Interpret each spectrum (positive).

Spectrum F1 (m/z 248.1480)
248.1486   100.0% "C11H22NO5+ (precursor)"
132.1029   14.6%
189.0782   14.6%
85.0267   14.1% "C4H5O2+"
98.9752   6.6%
130.0500   5.2% "C5H8NO3+"
203.0493   4.5%
158.9698   3.8%
171.0613   3.8%
189.0032   3.6%
175.1235   3.5%
213.0165   3.4%
105.0723   3.3%
115.0116   3.1%
150.0578   2.9%
159.9737   2.9%
190.9731   2.9%
233.0374   2.9%
113.0913   2.8%
140.9961   2.8%
118.0871   2.7%
206.1198   2.7%
202.1152   2.6%
179.0207   2.5%
197.0324   2.5%
202.0979   2.5%
203.0267   2.5%
142.9505   2.4%
143.0000   2.4%
144.0995   2.4%
204.0792   2.4%
165.0050   2.3%
180.9953   2.3%
246.0348   2.2%
156.9789   2.1%
176.0939   1.9%
Assignment: [M+H]+ of CAR 4:0;O, C11H21NO5 (rule-based lipid annotation). It comes off at 0.6 min.

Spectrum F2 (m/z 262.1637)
262.1631   100.0% "C12H24NO5+ (precursor)"
85.0276   31.1% "C4H5O2+"
86.0958   13.6% "C5H12N+"
145.0482   8.1% "C6H9O4+"
158.9760   6.8%
130.0485   6.7% "C5H8NO3+"
148.0602   6.6% "C5H10NO4+"
185.0799   6.1% "C9H13O4+"
144.0997   5.4%
173.9863   5.2%
229.1643   5.2%
136.0677   4.7%
177.0062   4.2%
218.0941   4.0%
132.0699   3.9%
98.9802   3.8%
131.9443   3.8%
136.9312   3.8%
194.0058   3.5%
216.9781   3.5%
200.1247   3.4%
114.0525   3.3%
178.0125   3.3%
192.0289   3.3%
110.9734   3.2%
196.0146   3.2%
218.0278   3.2%
200.9800   3.0%
203.0665   3.0%
235.0121   3.0%
167.0204   2.9%
191.0198   2.9%
116.9771   2.8%
144.0595   2.8%
220.9883   2.7%
204.0979   2.5%
Assignment: Level 3: CAR 5:0;O | C12H23NO5 | [M+H]+. Only the carbons, unsaturation and extra oxygens of the chain are known. It comes off at 0.8 min.

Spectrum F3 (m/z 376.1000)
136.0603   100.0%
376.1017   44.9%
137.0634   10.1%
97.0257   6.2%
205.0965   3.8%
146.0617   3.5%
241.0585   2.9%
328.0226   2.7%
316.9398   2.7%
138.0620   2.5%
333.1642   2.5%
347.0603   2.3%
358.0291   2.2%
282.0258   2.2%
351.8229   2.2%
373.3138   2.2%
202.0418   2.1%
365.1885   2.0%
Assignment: Likely formula C12H18N5O7P ([M+H]+, ion C12H19N5O7P+). Confidence 0.92. It comes off at 2.9 min.
Possible structures for C12H18N5O7P [M+H]+ (probability): CCOP(=O)(O)OCC1OC(n2cnc3c(N)ncnc32)C(O)C1O (0.26); none of these (0.74)

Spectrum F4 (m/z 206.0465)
206.0470   100.0% "C7H12NO4S+ (precursor)"
132.0100   69.2% "C4H6NO2S+"
160.0416   46.4% "C6H10NO2S+"
86.0057   7.7% "C3H4NS+"
133.0146   5.4%
188.0698   5.0%
104.9992   3.8% "C3H5O2S+"
134.0080   2.9%
132.0490   2.5%
165.0123   2.4%
161.0424   2.2%
98.9747   1.9%
129.0498   1.9%
159.0007   1.8%
142.0366   1.5%
181.9917   1.5%
102.0532   1.5%
187.1102   1.5%
147.0791   1.4%
188.0467   1.4%
Assignment: Likely formula C7H11NO4S ([M+H]+, ion C7H12NO4S+). Confidence 0.92. It comes off at 3.5 min.
Possible structures for C7H11NO4S [M+H]+ (probability): 2-ethoxycarbonyl-1,3-thiazolidine-4-carboxylic acid, CCOC(=O)C1NC(C(=O)O)CS1 (0.18); CC(C(=O)O)C1NC(C(=O)O)CS1 (in silico) (0.09); none of these (0.73)

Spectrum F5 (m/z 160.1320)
160.1319   100.0% "C8H18NO2+ (precursor)"
86.0953   99.1% "C5H12N+"
98.9737   11.8%
87.1010   4.9%
113.9661   2.1%
Assignment: The ion is C8H18NO2+. Confidence 0.99. It comes off at 3.7 min.

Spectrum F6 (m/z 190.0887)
190.0888   100.0% "C8H16NO2S+ (precursor)"
173.0632   22.1% "C8H13O2S+"
144.0823   12.5% "C7H14NS+"
86.0941   8.8%
101.0388   4.9% "C8H5+"
144.0372   3.7%
81.0740   3.1%
76.0210   3.0% "C2H6NS+"
174.0609   2.8%
98.0964   2.7% "C6H12N+"
84.0779   2.5%
128.9818   2.4%
161.0052   2.4%
161.9700   2.4%
88.0409   2.2%
167.9735   2.2%
103.0377   2.0%
98.9749   1.8%
Assignment: Likely formula C8H15NO2S ([M+H]+, ion C8H16NO2S+). Confidence 0.91. It comes off at 3.7 min.

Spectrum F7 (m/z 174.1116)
132.1006   100.0% "C6H14NO2+"
128.1059   90.1% "C7H14NO+"
86.0956   50.5% "C5H12N+"
174.1104   46.5% "C8H16NO3+ (precursor)"
156.1001   42.1% "C8H14NO2+"
134.0040   38.8%
162.0351   23.8%
129.1076   23.4%
133.9272   20.1%
155.9734   14.3%
171.0427   14.3%
101.9965   12.1%
111.9803   12.1%
126.9923   12.1%
145.0011   12.1%
120.0351   11.7%
157.0977   11.7%
146.0612   11.4%
113.0551   11.0%
158.0978   11.0%
142.9553   9.9%
161.0174   9.5%
150.0076   9.2%
104.0121   8.8%
151.0088   8.8%
117.9750   8.4%
148.0186   8.4%
150.9614   7.3%
132.0259   7.0%
150.9347   7.0%
143.0045   6.2%
132.9676   5.5%
155.1058   4.0%
Assignment: Likely formula C8H15NO3 ([M+H]+, ion C8H16NO3+). Likely class: Carboxylic acids and derivatives. Confidence 0.95. It comes off at 3.9 min.
Possible structures for C8H15NO3 [M+H]+ (probability): N-acetyl-l-leucine, CC(=O)NC(CC(C)C)C(=O)O (0.26); N-Acetyl-allo-isoleucine, CCC(C)C(NC(C)=O)C(=O)O (0.12); none of these (0.62)

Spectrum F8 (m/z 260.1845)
260.1844   100.0% "C13H26NO4+ (precursor)"
85.0275   24.9% "C4H5O2+"
201.1087   4.4%
98.9747   2.1%
177.0035   2.1%
102.0344   2.1%
144.0990   1.7%
237.0257   1.6%
132.1027   1.5%
81.0708   1.3%
158.9934   1.3%
186.9971   1.2%
216.1049   1.1%
235.9964   1.0%
209.1252   0.8%
219.0190   0.8%
86.0957   0.8%
185.0130   0.8%
187.9196   0.8%
223.0526   0.8%
241.0045   0.8%
99.0767   0.7%
132.9592   0.7%
202.0528   0.7%
86.0141   0.7%
172.0789   0.7%
113.1153   0.7%
132.0810   0.7%
137.0927   0.7%
244.1290   0.7%
183.9903   0.7%
132.0048   0.6%
140.1145   0.6%
215.1144   0.6%
224.0841   0.6%
237.7778   0.6%
Assignment: The ion is C13H26NO4+. Confidence 0.99. It comes off at 4.1 min.

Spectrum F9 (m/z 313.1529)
120.0791   100.0% "C8H10N+"
313.1539   56.7% "C18H21N2O3+ (precursor)"
121.0835   10.1%
166.0833   9.8%
99.0803   4.0% "C6H11O+"
81.0687   3.8%
Assignment: [M+H]+ of C18H20N2O3: Phe-Phe, NC(Cc1ccccc1)C(=O)NC(Cc1ccccc1)C(=O)O, or an isomer much like it. Likely class: Carboxylic acids and derivatives. Confidence 0.92. It comes off at 4.3 min.
Possible structures for C18H20N2O3 [M+H]+ (probability): Phe-Phe, NC(Cc1ccccc1)C(=O)NC(Cc1ccccc1)C(=O)O (0.92); none of these (0.08)

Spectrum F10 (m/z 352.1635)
120.0794   100.0% "C8H10N+"
352.1637   97.4% "C20H22N3O3+ (precursor)"
188.0709   40.9%
205.0960   35.8% "C11H13N2O2+"
206.1006   13.1%
146.0591   10.4% "C9H8NO+"
144.0808   9.7% "C10H10N+"
121.0841   9.2%
159.0946   6.4%
226.1611   4.6%
132.0779   3.8%
119.0782   3.6%
203.7769   3.5%
163.0772   3.4%
189.0784   3.4%
209.0686   3.3%
308.0752   3.1%
350.0904   3.0%
253.0542   2.9%
257.8035   2.8%
306.1474   2.8%
348.1583   2.8%
186.1074   2.6%
170.0619   2.5%
206.0772   2.5%
284.1837   2.5%
300.6706   2.5%
158.0787   2.4%
188.0354   2.4%
104.0522   2.3%
201.0999   2.3%
147.0970   2.2%
173.0065   2.2%
174.0896   2.2%
255.1093   2.2%
96.9222   2.1%
Assignment: [M+H]+ of C20H21N3O3: H-phe-trp-oh, NC(Cc1ccccc1)C(=O)NC(Cc1c[nH]c2ccccc12)C(=O)O, or an isomer much like it. Confidence 0.94. It comes off at 4.4 min.
Possible structures for C20H21N3O3 [M+H]+ (probability): H-phe-trp-oh, NC(Cc1ccccc1)C(=O)NC(Cc1c[nH]c2ccccc12)C(=O)O (0.94); none of these (0.06)

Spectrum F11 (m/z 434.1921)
434.1955   100.0% "C18H32N3O7S+ (precursor)"
159.0812   83.1%
305.1500   68.4% "C13H25N2O4S+"
287.1418   41.9% "C13H23N2O3S+"
202.1243   28.8% "C10H20NOS+"
179.0438   25.0% "C8H7N2O3+"
359.1609   16.8% "C16H27N2O5S+"
127.1121   16.4% "C8H15O+"
86.0956   16.0% "C5H12N+"
160.0868   14.1%
76.0196   13.1%
272.1279   12.0%
162.0216   10.9% "C5H8NO3S+"
142.0300   9.5% "C6H8NOS+"
143.1117   9.3%
344.0048   9.1%
243.1015   8.8% "C15H15O3+"
287.1138   8.6% "C10H23O7S+"
360.1552   8.6% "C15H26N3O5S+"
418.2942   8.6%
432.1667   8.4%
179.1160   8.2% "C10H15N2O+"
385.4310   8.2%
84.0424   7.8%
181.0577   7.4%
164.0548   7.0% "C5H10NO5+"
324.1405   7.0% "C16H22NO6+"
413.6941   7.0%
129.1029   6.9%
199.1050   6.5% "C9H15N2O3+"
99.0800   6.3% "C6H11O+"
244.1261   6.3%
360.8752   6.3%
369.9767   6.3%
428.6602   6.3%
185.1254   6.1%
Assignment: Likely formula C18H31N3O7S ([M+H]+, ion C18H32N3O7S+). Confidence 0.91. It comes off at 4.7 min.
Possible structures for C18H31N3O7S [M+H]+ (probability): CCCCCC(=O)CCSCC(NC(=O)CCC(N)C(=O)O)C(=O)NCC(=O)O (in silico) (0.19); none of these (0.81)

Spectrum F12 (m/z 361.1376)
361.1386   100.0% "C18H21N2O6+ (precursor)"
273.1218   48.5% "C15H17N2O3+"
301.1193   28.2%
283.1064   18.2% "C16H15N2O3+"
255.1087   15.5% "C12H17NO5+•"
199.1197   12.3%
227.1215   11.1%
213.0992   10.6% "C10H15NO4+•"
333.1440   10.3% "C17H21N2O5+"
343.1270   9.2% "C18H19N2O5+"
185.1074   7.7% "C12H13N2+"
200.0926   6.5% "C12H12N2O+•"
271.1105   6.2%
284.1134   6.1% "C16H16N2O3+•"
212.0972   6.0%
241.0907   5.2%
214.1057   5.2% "C10H16NO4+"
240.0912   4.9%
274.1267   4.4%
160.1374   3.8%
227.0814   3.6% "C13H11N2O2+"
257.1157   3.5%
210.0900   3.2% "C14H12NO+"
86.0967   3.1% "C5H12N+"
275.1209   3.1%
178.0810   3.0%
184.9982   3.0%
120.0806   3.0% "C8H10N+"
243.1104   3.0% "C14H15N2O2+"
132.0386   2.8%
328.0801   2.8%
301.0447   2.7%
284.1399   2.7%
334.1456   2.7%
262.1559   2.6%
162.1150   2.5%
Assignment: Likely formula C18H20N2O6 ([M+H]+, ion C18H21N2O6+). Confidence 0.92. It comes off at 4.8 min.
Possible structures for C18H20N2O6 [M+H]+ (probability): CC1=C(CCC(=O)O)C(=Cc2[nH]c(C=O)c(C)c2CCC(=O)O)NC1=O (in silico) (0.09); Cc1c(-c2[nH]c(C=O)c(CCC(=O)O)c2C)[nH]c(C=O)c1CCC(=O)O (in silico) (0.03); Cc1c(C=O)[nH]c(-c2[nH]c(C=O)c(C)c2CCC(=O)O)c1CCC(=O)O (in silico) (0.03); none of these (0.85)

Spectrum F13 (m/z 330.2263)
330.2265   100.0% "C17H32NO5+ (precursor)"
109.1001   18.8% "C8H13+"
127.1114   12.5% "C8H15O+"
271.1507   3.0% "C14H23O5+"
144.1001   1.6% "C7H14NO2+"
128.1125   1.5%
145.0467   0.9%
187.1360   0.7%
110.1031   0.7%
272.1557   0.6%
169.1191   0.5%
Assignment: The ion is C17H32NO5+. Confidence 0.96. It comes off at 4.9 min.

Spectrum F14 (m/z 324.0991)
189.0324   100.0% "C9H4FN3O+•"
324.0997   40.9%
146.0591   24.1% "C9H8NO+"
117.0578   16.8%
163.0865   16.8% "C9H11N2O+"
204.0493   15.7% "C11H6F2N2+•"
143.0279   10.5%
190.0363   10.5%
273.0698   10.5% "C14H12FN3S+•"
148.0745   8.9% "C9H10NO+"
76.0403   8.4%
147.0697   8.4%
189.0950   8.4%
221.0876   8.4% "C12H11F2N2+"
231.0926   8.4%
222.0923   7.9% "C12H16NOS+"
227.0905   7.9%
111.1144   7.6%
206.0538   7.6% "C7H10F2N3S+"
171.0194   7.3%
289.6903   7.3%
132.0642   7.1%
178.0144   7.1%
191.0212   7.1%
209.1120   7.1% "C13H15F2+"
236.9967   7.1%
162.0200   6.8%
215.0761   6.8%
157.1270   6.6%
299.0821   6.6%
158.0103   6.3%
205.0475   6.3%
266.1172   6.3%
175.0778   5.8%
203.0887   5.8%
118.0627   5.5%
Assignment: Level 4: C15H15F2N3OS | [M+H]+. It comes off at 5.2 min.

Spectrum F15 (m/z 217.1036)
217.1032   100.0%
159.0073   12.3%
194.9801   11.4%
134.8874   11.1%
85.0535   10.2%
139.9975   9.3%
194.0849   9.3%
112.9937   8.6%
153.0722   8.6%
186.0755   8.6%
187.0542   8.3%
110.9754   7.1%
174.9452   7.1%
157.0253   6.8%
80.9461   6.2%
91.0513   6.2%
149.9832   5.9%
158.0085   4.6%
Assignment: No annotation. It comes off at 6.9 min.

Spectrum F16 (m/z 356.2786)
356.2791   100.0% "C20H38NO4+ (precursor)"
85.0278   19.4% "C4H5O2+"
297.2054   6.3% "C17H29O4+"
97.0996   4.0% "C7H13+"
144.0995   3.3%
83.0834   3.1%
177.1627   2.4% "C13H21+"
320.1063   1.7%
196.1772   1.6%
252.2073   1.6%
111.1151   1.6% "C8H15+"
353.9345   1.6%
313.1203   1.5%
283.9208   1.4%
86.0331   1.4%
160.9454   1.3%
123.1189   1.2%
293.0590   1.2%
95.0857   1.1% "C7H11+"
195.1697   1.1%
92.0588   1.0%
107.0856   1.0% "C8H11+"
85.0986   1.0%
186.1504   1.0%
295.1666   1.0%
285.0032   0.9%
132.0105   0.8%
151.1312   0.8%
178.1408   0.8%
205.1051   0.8%
312.0243   0.8%
111.0763   0.8%
316.1563   0.8%
313.2128   0.8%
354.2487   0.8%
315.0020   0.7%
Assignment: Lipid: CAR 13:1 (C20H37NO4, [M+H]+). The chain is known only by its carbons and double bonds. It comes off at 7.2 min.

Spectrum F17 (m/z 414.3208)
414.3202   100.0% "C23H44NO5+ (precursor)"
85.0272   13.6% "C4H5O2+"
145.0477   2.9% "C6H9O4+"
144.1012   1.4% "C7H14NO2+"
412.3052   1.0%
371.2631   0.9%
337.2130   0.8%
83.0845   0.8% "C6H11+"
217.1907   0.8%
103.0395   0.7% "C4H7O3+"
107.0841   0.7% "C8H11+"
145.1034   0.7%
204.1260   0.7%
137.1347   0.7%
146.0529   0.7%
352.1902   0.7%
211.2014   0.6%
123.1139   0.6%
119.0827   0.6%
135.1159   0.6% "C10H15+"
305.9609   0.6%
161.1301   0.5%
Assignment: Lipid: CAR 16:1;O (C23H43NO5, [M+H]+). Only the carbons, unsaturation and extra oxygens of the chain are known. It comes off at 7.4 min.

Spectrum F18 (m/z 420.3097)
420.3089   100.0% "C25H42NO4+ (precursor)"
85.0274   10.5% "C4H5O2+"
144.1031   3.2%
93.0701   1.9% "C7H9+"
157.0477   1.8% "C7H9O4+"
105.0669   1.7%
121.0964   1.6%
135.1121   1.5%
177.1240   1.5%
81.0684   1.5% "C6H9+"
136.1191   1.5%
371.2639   1.4%
107.0834   1.3%
145.0988   1.2%
361.2338   1.1% "C22H33O4+"
123.0786   1.1% "C8H11O+"
271.0280   1.1%
77.0378   1.1% "C6H5+"
236.9943   1.1%
359.8276   1.1%
352.0539   1.0%
93.1042   1.0%
273.0287   1.0%
109.0987   0.9%
123.1180   0.9%
149.1305   0.9% "C11H17+"
350.3272   0.9%
95.0843   0.9% "C7H11+"
184.9408   0.9%
227.1555   0.9%
80.0554   0.9%
108.0418   0.9%
207.1303   0.9%
141.0634   0.8%
259.9781   0.8%
349.1595   0.8%
Assignment: The ion is C25H42NO4+. Confidence 0.97. It comes off at 7.8 min.

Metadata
Organism: Mus musculus
MS platform: maXis
Study: CalTech murine model autism study
Accession: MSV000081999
